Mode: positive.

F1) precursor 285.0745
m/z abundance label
63.0001 1
67.0546 2 C5H7+
69.0704 1
75.0264 1
85.0649 1
95.0858 1
98.9841 1
201.0542 1 C12H9O3+
257.0803 1 C15H13O4+
270.0513 19 C15H10O5+•
271.0546 2
285.0749 100 C16H13O5+ precursor
Annotation: C16H13O5+; most likely C16H12O5 as [M+H]+. No structure assigned. (p = 0.90). Eluted at 9.4 min.
Possible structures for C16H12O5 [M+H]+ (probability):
- Galangin 3-methyl ether, COc1c(-c2ccccc2)oc2cc(O)cc(O)c2c1=O (0.13)
- wogonin, COc1c(O)cc(O)c2c(=O)cc(-c3ccccc3)oc12 (0.03)
- not listed (0.84)

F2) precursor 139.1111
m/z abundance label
56.9655 9
69.0338 7 C4H5O+
69.0704 35 C5H9+
79.0548 8 C6H7+
81.0704 11 C6H9+
82.0975 7
83.0496 100 C5H7O+
93.0702 47 C7H9+
95.0858 11 C7H11+
97.0650 28 C6H9O+
98.9617 13
98.9848 10
110.0562 6
116.9719 17
121.1015 47 C9H13+
139.1112 63 C9H15O+ precursor
Annotation: The ion is C9H15O+. (p = 1.00). Eluted at 9.4 min.

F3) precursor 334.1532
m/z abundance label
69.0703 3 C5H9+
222.1151 3
237.0885 4
237.1379 53 C16H17N2+
238.0970 3 C14H12N3O+
238.1418 7
253.1331 4 C16H17N2O+
259.0589 4
264.0738 2
265.0833 10 C15H11N3O2+•
266.0916 12 C15H12N3O2+
278.0916 7 C16H12N3O2+
292.1068 3 C17H14N3O2+
304.1074 5 C18H14N3O2+
306.1593 22 C19H20N3O+
319.1316 9 C19H17N3O2+•
334.1530 100 C20H20N3O2+ precursor
Annotation: The ion is C20H20N3O2+. Possibly formed in the source. (p = 0.97). Eluted at 9.4 min.

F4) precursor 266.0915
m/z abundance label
98.9842 4
169.0755 25 C11H9N2+
177.0907 2
185.0705 4 C11H9N2O+
187.0855 1
197.0711 2 C12H9N2O+
213.0641 2
238.0967 39 C14H12N3O+
251.0685 5 C14H9N3O2+•
264.0779 1
266.0917 100 C15H12N3O2+ precursor
Annotation: The ion is C15H12N3O2+. Possibly formed in the source. (p = 0.97). Eluted at 9.4 min.

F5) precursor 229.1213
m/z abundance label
53.9745 3
69.0705 11 C5H9+
70.9226 4
83.0858 7 C6H11+
95.0858 20 C7H11+
108.0444 10
109.1016 6 C8H13+
133.1008 5 C10H13+
146.0603 12
149.0597 5 C9H9O2+
159.0798 11 C11H11O+
173.0599 6 C11H9O2+
175.1479 5
177.8216 5
184.1119 9
187.0754 22 C12H11O2+
201.0552 5
201.0907 5 C13H13O2+
201.1277 6 C14H17O+
211.1098 9
214.0991 7 C14H14O2+•
229.1217 100 C15H17O2+ precursor
Annotation: The ion is C15H17O2+. (p = 0.97). Eluted at 9.4 min.
Possible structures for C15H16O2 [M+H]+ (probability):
- Mansonone C, CC1=Cc2c(C(C)C)ccc(C)c2C(=O)C1=O (0.34)
- 1-methyl-5,6,7,8-tetrahydroanthracene-2,9-diol, Cc1c(O)ccc2cc3c(c(O)c12)CCCC3 (0.09)
- not listed (0.57)

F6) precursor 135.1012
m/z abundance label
59.0499 6 C3H7O+
73.0653 100 C4H9O+
89.0601 22 C4H9O2+
Annotation: The ion is C6H15O3+. (p = 1.00). Eluted at 9.4 min.

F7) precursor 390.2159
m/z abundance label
69.0704 40 C5H9+
226.0970 8 C13H12N3O+
238.0971 3
253.0838 14 C14H11N3O2+•
254.0916 100 C14H12N3O2+
255.0952 11
266.0917 65 C15H12N3O2+
267.0949 7
306.1221 9
306.1586 5 C19H20N3O+
320.1371 4
321.1457 29 C19H19N3O2+•
322.1530 34
323.1573 5
334.1533 43
335.1562 7
Annotation: C24H28N3O2+; most likely C24H27N3O2 as [M+H]+. No structure assigned. (p = 1.00). Eluted at 9.4 min.
Possible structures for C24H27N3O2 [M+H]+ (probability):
- C=CC(C)(C)c1[nH]c2c(CC=C(C)C)cccc2c1C=c1nc(O)c(=C)[nH]c1=O (0.12)
- C=CC(C)(C)c1[nH]c2cc(CC=C(C)C)ccc2c1C=c1nc(O)c(=C)nc1O (0.10)
- C=CC(C)(C)c1[nH]c2ccc(CC=C(C)C)cc2c1C=c1nc(O)c(=C)[nH]c1=O (0.07)
- not listed (0.71)

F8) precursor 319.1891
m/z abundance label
69.0704 10 C5H9+
71.0861 13 C5H11+
99.0808 5 C6H11O+
161.0589 10 C10H9O2+
163.0388 7 C9H7O3+
165.0542 7 C9H9O3+
175.0381 10 C10H7O3+
175.0750 6 C11H11O2+
177.0543 5 C10H9O3+
179.0333 4 C9H7O4+
189.0540 9 C11H9O3+
189.0911 7 C12H13O2+
201.0907 7 C13H13O2+
203.1072 5 C13H15O2+
205.1221 5 C13H17O2+
217.1218 29 C14H17O2+
219.1009 11 C13H15O3+
221.1170 8 C13H17O3+
223.1225 5
227.1058 14
231.1019 5 C14H15O3+
235.1327 12 C14H19O3+
239.1276 10 C13H19O4+
245.1165 100 C15H17O3+
246.1201 12
263.1274 11 C15H19O4+
292.1437 5
301.1793 5 C19H25O3+
Annotation: C19H27O4+; most likely C19H26O4 as [M+H]+. No structure assigned. (p = 0.75). Eluted at 9.4 min.

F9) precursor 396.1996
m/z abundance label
69.0703 3
173.0961 13 C12H13O+
187.1488 3
198.1269 4 C14H16N+
199.1312 9
201.0905 4 C13H13O2+
203.0688 6
213.1270 4 C15H17O+
215.1415 14
217.0853 20 C13H13O3+
219.1010 3
231.1369 15 C15H19O2+
241.1208 15
243.1362 17
259.1327 66 C16H19O3+
260.1375 8
261.1482 23 C16H21O3+
267.1940 3
269.1151 9
270.1159 9
271.1297 7
287.1267 20 C17H19O4+
305.1375 4
333.1319 100 C18H21O6+
334.1364 10
339.1826 4
351.1408 38
352.1447 4
Annotation: C20H30NO7+; most likely C20H26O7 as [M+NH4]+. No structure assigned. (p = 0.98). Eluted at 9.4 min.

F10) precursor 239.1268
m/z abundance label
59.0498 41 C3H7O+
77.0718 4
89.0601 4 C4H9O2+
91.0546 4 C7H7+
95.0860 4
103.0753 16 C5H11O2+
105.0335 100 C7H5O+
163.0748 84 C10H11O2+
164.0782 4
196.2366 4
Annotation: C13H19O4+; most likely C13H18O4 as [M+H]+. No structure assigned. (p = 0.99). Eluted at 9.4 min.
Possible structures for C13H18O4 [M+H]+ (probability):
- 2-[2-(2-methoxyethoxy)ethoxy]-1-phenylethanone, COCCOCCOCC(=O)c1ccccc1 (0.14)
- 1-(2-hydroxypropoxy)propan-2-yl benzoate, CC(O)COCC(C)OC(=O)c1ccccc1 (0.09)
- not listed (0.77)

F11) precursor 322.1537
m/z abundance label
69.0705 39 C5H9+
155.0600 7 C10H7N2+
223.1223 4
226.0969 23 C13H12N3O+
236.0813 3
238.0966 8 C14H12N3O+
253.0841 23 C14H11N3O2+•
254.0917 95 C14H12N3O2+
255.0951 10
266.0918 100 C15H12N3O2+
267.0948 12
306.1223 4 C18H16N3O2+
322.1532 12 C19H20N3O2+ precursor
Annotation: The ion is C19H20N3O2+. (p = 1.00). Eluted at 9.5 min.

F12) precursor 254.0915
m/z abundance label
95.0857 5
102.8496 3
155.0596 36 C10H7N2+
156.0678 6 C10H8N2+•
157.0762 19 C10H9N2+
185.0707 6 C11H9N2O+
226.0971 63 C13H12N3O+
237.0650 4 C14H9N2O2+
254.0919 100 C14H12N3O2+ precursor
Annotation: The ion is C14H12N3O2+. (p = 1.00). Eluted at 9.5 min.

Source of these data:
The study covers: Bacteria, Fungi
MS platform: Q Exactive Plus
Study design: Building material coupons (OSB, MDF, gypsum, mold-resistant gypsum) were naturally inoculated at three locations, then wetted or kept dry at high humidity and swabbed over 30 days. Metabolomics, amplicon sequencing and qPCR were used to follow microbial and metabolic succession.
Material: building material coupon swab
Setting: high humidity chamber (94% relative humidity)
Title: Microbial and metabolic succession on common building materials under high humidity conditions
Keywords: metabolomics, built environment
Accession: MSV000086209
